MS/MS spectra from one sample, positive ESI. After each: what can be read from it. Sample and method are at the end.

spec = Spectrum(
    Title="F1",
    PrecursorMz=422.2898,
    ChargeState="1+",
    msms=[(81.0335,7,"C5H5O+"),(81.0700,7,"C6H9+"),(93.0699,8,"C7H9+"),(104.0708,10,"C4H10NO2+"),(105.0696,7,"C8H9+"),(107.0854,6,"C8H11+"),(132.0655,11,"C5H10NO3+"),(133.1011,7,"C10H13+"),(135.0804,20,"C9H11O+"),(158.0809,19,"C7H12NO3+"),(242.1752,17,"C13H24NO3+"),(272.1850,10,"C14H26NO4+"),(404.2791,100,"C24H38NO4+"),(405.2822,8)]
)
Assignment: The ion is C24H40NO5+. Estimated probability 0.99. Retention time: 3.2 min.

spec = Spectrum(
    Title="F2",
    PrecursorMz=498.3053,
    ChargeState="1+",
    msms=[(81.0336,12,"C5H5O+"),(104.0706,17,"C4H10NO2+"),(107.0491,13,"C7H7O+"),(135.0803,34,"C9H11O+"),(144.0656,13,"C6H10NO3+"),(270.1699,16,"C14H24NO4+"),(330.1912,16,"C16H28NO6+"),(402.2640,100,"C24H36NO4+"),(420.2739,15,"C24H38NO5+"),(430.2580,11,"C25H36NO5+"),(462.2849,79,"C26H40NO6+"),(463.2904,11),(480.2944,48,"C26H42NO7+"),(498.2989,25)]
)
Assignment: The ion is C26H44NO8+. Estimated probability 1.00. Retention time: 3.2 min.

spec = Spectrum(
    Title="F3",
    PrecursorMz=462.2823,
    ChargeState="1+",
    msms=[(81.0700,7,"C6H9+"),(95.0854,6,"C7H11+"),(107.0853,5,"C8H11+"),(133.1013,6,"C10H13+"),(182.0812,33,"C9H12NO3+"),(237.1348,6),(264.1591,6,"C15H22NO3+"),(397.2852,7),(398.2907,6),(400.2847,64,"C25H38NO3+"),(401.2880,9),(444.2744,100,"C26H38NO5+"),(445.2773,12),(462.2836,25,"precursor")]
)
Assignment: Likely formula C26H39NO6 ([M+H]+, ion C26H40NO6+). Estimated probability 0.94. Retention time: 3.2 min.

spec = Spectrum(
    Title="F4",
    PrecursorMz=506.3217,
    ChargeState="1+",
    msms=[(95.0855,14,"C7H11+"),(98.0600,18,"C5H8NO+"),(131.0855,15,"C10H11+"),(150.0912,12,"C9H12NO+"),(193.0970,32,"C10H13N2O2+"),(249.1590,20,"C14H21N2O2+"),(263.1749,100,"C15H23N2O2+"),(275.1751,14,"C16H23N2O2+"),(293.1852,73,"C16H25N2O3+"),(393.2536,33,"C25H33N2O2+"),(421.2483,14,"C26H33N2O3+"),(439.2586,53,"C26H35N2O4+"),(445.3055,38,"C26H41N2O4+"),(471.2849,79,"C27H39N2O5+")]
)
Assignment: Ion formula probably C27H44N3O6+. Estimated probability 0.58. Retention time: 3.2 min.

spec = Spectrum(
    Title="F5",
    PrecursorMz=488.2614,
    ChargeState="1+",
    msms=[(73.0286,6,"C3H5O2+"),(89.0598,3),(133.0858,2),(222.0736,2,"C9H13NNaO4+"),(290.1364,6,"C14H21NNaO4+"),(308.1461,47,"C14H23NNaO5+"),(309.1502,3),(310.1255,6,"C13H21NNaO6+"),(456.2350,3,"C24H35NNaO6+"),(470.2509,4,"C25H37NNaO6+"),(488.2613,100,"precursor")]
)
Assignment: Likely formula C25H39NO7 ([M+Na]+, ion C25H39NNaO7+). Estimated probability 0.92. Retention time: 3.2 min.

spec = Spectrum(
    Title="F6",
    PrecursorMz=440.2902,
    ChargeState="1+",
    msms=[(95.0603,54,"C5H7N2+"),(112.0868,7,"C5H10N3+"),(135.0804,15,"C9H11O+"),(177.0896,10),(190.0974,11,"C10H12N3O+"),(191.1052,4),(260.1753,11,"C15H22N3O+"),(290.1856,24,"C16H24N3O2+"),(394.2856,3),(422.2802,100,"C26H36N3O2+"),(423.2834,14),(440.2906,54,"precursor")]
)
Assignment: Likely formula C26H37N3O3 ([M+H]+, ion C26H38N3O3+). Estimated probability 0.72. Retention time: 3.3 min.

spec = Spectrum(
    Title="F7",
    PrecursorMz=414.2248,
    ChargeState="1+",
    msms=[(89.0597,2),(135.0802,3,"C9H11O+"),(188.1045,14,"C10H15NNaO+"),(218.1152,40,"C11H17NNaO2+"),(219.1185,2),(249.1095,38,"C12H18NaO4+"),(250.1124,2),(414.2251,100,"precursor")]
)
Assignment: Likely formula C22H33NO5 ([M+Na]+, ion C22H33NNaO5+). Estimated probability 0.92. Retention time: 3.3 min.

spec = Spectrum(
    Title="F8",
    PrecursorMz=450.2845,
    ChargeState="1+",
    msms=[(59.0608,26),(81.0337,12,"C5H5O+"),(81.0700,9,"C6H9+"),(95.0856,9,"C7H11+"),(104.0705,23,"C4H10NO2+"),(135.0803,35,"C9H11O+"),(172.0965,13,"C8H14NO3+"),(224.1276,9,"C12H18NO3+"),(300.1795,21,"C15H26NO5+"),(388.2487,15,"C23H34NO4+"),(414.2642,15,"C25H36NO4+"),(432.2747,100,"C25H38NO5+"),(433.2782,15),(450.2850,81,"precursor")]
)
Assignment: The ion is C25H40NO6+. Estimated probability 1.00. Retention time: 3.3 min.

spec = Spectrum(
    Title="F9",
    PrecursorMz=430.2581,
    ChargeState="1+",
    msms=[(121.0647,8,"C8H9O+"),(135.0802,100,"C9H11O+"),(136.0838,4),(161.0960,12,"C11H13O+"),(182.0810,7,"C9H12NO3+"),(237.1357,3),(412.2480,12,"C25H34NO4+")]
)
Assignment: The ion is C25H36NO5+. Estimated probability 1.00. Retention time: 3.3 min.

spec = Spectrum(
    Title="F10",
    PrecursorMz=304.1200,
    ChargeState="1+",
    msms=[(95.0854,23,"C7H11+"),(133.1011,9,"C10H13+"),(138.0219,16,"C3H8NO3S+"),(152.0375,7,"C4H10NO3S+"),(164.0375,11,"C5H10NO3S+"),(194.1538,6,"C12H20NO+"),(204.0324,9,"C7H10NO4S+"),(222.1487,6,"C13H20NO2+"),(232.0999,7,"C10H18NO3S+"),(258.1155,15,"C12H20NO3S+"),(260.0945,14,"C11H18NO4S+"),(276.1258,27,"C12H22NO4S+"),(286.1100,39,"C13H20NO4S+"),(304.1205,100,"precursor")]
)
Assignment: The ion is C13H22NO5S+. Estimated probability 0.99. Retention time: 3.3 min.

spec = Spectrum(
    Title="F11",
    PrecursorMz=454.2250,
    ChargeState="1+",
    msms=[(121.0647,4,"C8H9O+"),(135.0803,100,"C9H11O+"),(136.0838,4),(145.1011,15,"C11H13+"),(149.0960,5,"C10H13O+"),(163.1116,8,"C11H15O+"),(204.0324,14,"C7H10NO4S+"),(232.0638,11,"C9H14NO4S+"),(258.0791,5,"C11H16NO4S+"),(260.0946,7,"C11H18NO4S+"),(274.1102,6,"C12H20NO4S+"),(286.1100,5,"C13H20NO4S+"),(418.2046,12,"C23H32NO4S+"),(436.2151,13,"C23H34NO5S+")]
)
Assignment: Ion formula probably C23H36NO6S+. Estimated probability 0.85. Retention time: 3.4 min.

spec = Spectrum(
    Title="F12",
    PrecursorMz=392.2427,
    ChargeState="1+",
    msms=[(57.0703,12,"C4H9+"),(71.0859,14,"C5H11+"),(81.0700,7,"C6H9+"),(95.0854,10,"C7H11+"),(96.0442,12,"C5H6NO+"),(105.0698,9,"C8H9+"),(107.0856,9,"C8H11+"),(109.1014,8,"C8H13+"),(121.1012,8,"C9H13+"),(149.0233,100,"C8H5O3+"),(150.0265,15),(166.1225,35,"C10H16NO+"),(167.0339,9,"C8H7O4+"),(196.1330,21,"C11H18NO2+")]
)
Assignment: Likely formula C22H33NO5 ([M+H]+, ion C22H34NO5+). Estimated probability 0.88. Retention time: 3.4 min.

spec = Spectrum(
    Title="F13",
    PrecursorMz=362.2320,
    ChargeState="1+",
    msms=[(81.0337,22,"C5H5O+"),(93.0697,21,"C7H9+"),(95.0490,21,"C6H7O+"),(96.0443,100,"C5H6NO+"),(107.0854,22,"C8H11+"),(110.0600,51,"C6H8NO+"),(133.1010,18,"C10H13+"),(135.0803,64,"C9H11O+"),(138.0548,74,"C7H8NO2+"),(159.1165,22,"C12H15+"),(164.1068,47,"C10H14NO+"),(180.1015,21,"C10H14NO2+"),(190.1222,21,"C12H16NO+"),(344.2222,76,"C21H30NO3+")]
)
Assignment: Likely formula C21H31NO4 ([M+H]+, ion C21H32NO4+). Estimated probability 0.92. Retention time: 3.4 min.

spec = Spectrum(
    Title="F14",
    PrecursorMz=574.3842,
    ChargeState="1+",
    msms=[(72.0811,11,"C4H10N+"),(84.0808,100,"C5H10N+"),(122.0808,20,"C4H12NO3+"),(135.0803,49,"C9H11O+"),(150.0912,12,"C9H12NO+"),(163.1117,21,"C11H15O+"),(189.1268,11,"C13H17O+"),(220.1695,19,"C14H22NO+"),(250.1802,22,"C15H24NO2+"),(382.2744,37,"C25H36NO2+"),(394.2722,27,"C26H36NO2+"),(457.3071,17,"C27H41N2O4+"),(556.3733,33,"C32H50N3O5+"),(574.3846,49,"precursor")]
)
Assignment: The ion is C32H52N3O6+. Estimated probability 0.98. Retention time: 3.4 min.

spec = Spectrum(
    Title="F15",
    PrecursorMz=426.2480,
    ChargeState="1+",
    msms=[(93.0698,60,"C7H9+"),(105.0697,26,"C8H9+"),(111.0802,30,"C7H11O+"),(119.0854,31,"C9H11+"),(121.1011,92,"C9H13+"),(131.0855,40,"C10H11+"),(133.1011,43,"C10H13+"),(137.0961,26,"C9H13O+"),(149.0960,100,"C10H13O+"),(165.0909,71,"C10H13O2+"),(177.0908,70,"C11H13O2+"),(195.1015,44,"C11H15O3+"),(295.1681,29,"C20H23O2+"),(341.1741,30,"C21H25O4+")]
)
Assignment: Likely formula C22H32O7 ([M+NH4]+, ion C22H36NO7+). Estimated probability 0.97. Retention time: 3.4 min.

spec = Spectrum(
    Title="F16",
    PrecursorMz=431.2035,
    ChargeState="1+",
    msms=[(81.0700,4,"C6H9+"),(89.0597,6,"C4H9O2+"),(93.0698,3,"C7H9+"),(121.0645,3,"C8H9O+"),(133.0859,3,"C6H13O3+"),(135.0804,34,"C9H11O+"),(136.0838,6),(182.0811,20),(193.1225,3,"C12H17O2+"),(235.0940,18,"C11H16NaO4+"),(249.1096,11,"C12H18NaO4+"),(252.1590,4),(414.2640,7),(431.2032,100,"precursor")]
)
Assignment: Likely formula C22H32O7 ([M+Na]+, ion C22H32NaO7+). Estimated probability 0.94. Retention time: 3.4 min.

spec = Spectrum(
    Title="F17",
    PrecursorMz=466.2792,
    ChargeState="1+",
    msms=[(81.0336,9,"C5H5O+"),(95.0855,6,"C7H11+"),(107.0491,9,"C7H7O+"),(132.0655,23,"C5H10NO3+"),(135.0803,25,"C9H11O+"),(174.0760,9,"C7H12NO4+"),(200.0916,6,"C9H14NO4+"),(286.1639,9,"C14H24NO5+"),(298.1635,6,"C15H24NO5+"),(316.1752,19,"C15H26NO6+"),(430.2585,25,"C25H36NO5+"),(448.2690,100,"C25H38NO6+"),(449.2720,9),(466.2801,19,"precursor")]
)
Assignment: The ion is C25H40NO7+. Estimated probability 1.00. Retention time: 3.4 min.

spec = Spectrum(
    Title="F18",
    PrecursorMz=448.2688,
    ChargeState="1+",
    msms=[(93.0698,5,"C7H9+"),(95.0855,5,"C7H11+"),(119.0853,5,"C9H11+"),(121.0646,5,"C8H9O+"),(135.0804,20,"C9H11O+"),(182.0811,26,"C9H12NO3+"),(249.1094,25),(250.1129,7),(250.1434,8,"C14H20NO3+"),(412.2480,14,"C25H34NO4+"),(415.2092,5),(430.2586,100,"C25H36NO5+"),(431.2621,15),(448.2692,9,"precursor")]
)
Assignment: The ion is C25H38NO6+. Estimated probability 1.00. Retention time: 3.5 min.

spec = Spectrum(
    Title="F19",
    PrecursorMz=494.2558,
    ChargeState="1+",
    msms=[(135.0803,19,"C9H11O+"),(149.0962,5,"C10H13O+"),(180.0653,23,"C9H10NO3+"),(182.0810,4,"C9H12NO3+"),(194.0810,4,"C10H12NO3+"),(234.1488,4,"C14H20NO2+"),(235.1197,5),(250.1436,10,"C14H20NO3+"),(280.1537,44,"C15H22NO4+"),(344.1525,8,"C16H26NO5S+"),(366.2433,5,"C24H32NO2+"),(412.2480,100,"C25H34NO4+"),(413.2512,11),(430.2582,10,"C25H36NO5+")]
)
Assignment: C26H40NO6S+ fits the precursor and fragments; [M+H]+ of C26H39NO6S. Structure not assigned. Retention time: 3.5 min.

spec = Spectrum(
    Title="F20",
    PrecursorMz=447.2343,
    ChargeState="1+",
    msms=[(81.0699,8,"C6H9+"),(119.0854,9,"C9H11+"),(133.0647,22,"C9H9O+"),(135.0803,30,"C9H11O+"),(149.0960,7,"C10H13O+"),(182.0811,7),(219.0991,14,"C11H16NaO3+"),(249.1093,17,"C12H18NaO4+"),(251.1250,17,"C12H20NaO4+"),(278.1377,14),(387.2151,7,"C21H32NaO5+"),(415.2088,24,"C22H32NaO6+"),(430.2594,15),(447.2348,100,"precursor")]
)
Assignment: Likely formula C23H36O7 ([M+Na]+, ion C23H36NaO7+). Estimated probability 0.97. Retention time: 3.5 min.

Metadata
Source given for the study: environmental samples
Acquired on: Q Exactive
Preparation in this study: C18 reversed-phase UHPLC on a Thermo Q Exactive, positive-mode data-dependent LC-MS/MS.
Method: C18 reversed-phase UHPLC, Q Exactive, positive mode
Study: EMP 500 Metabolomics
Tags: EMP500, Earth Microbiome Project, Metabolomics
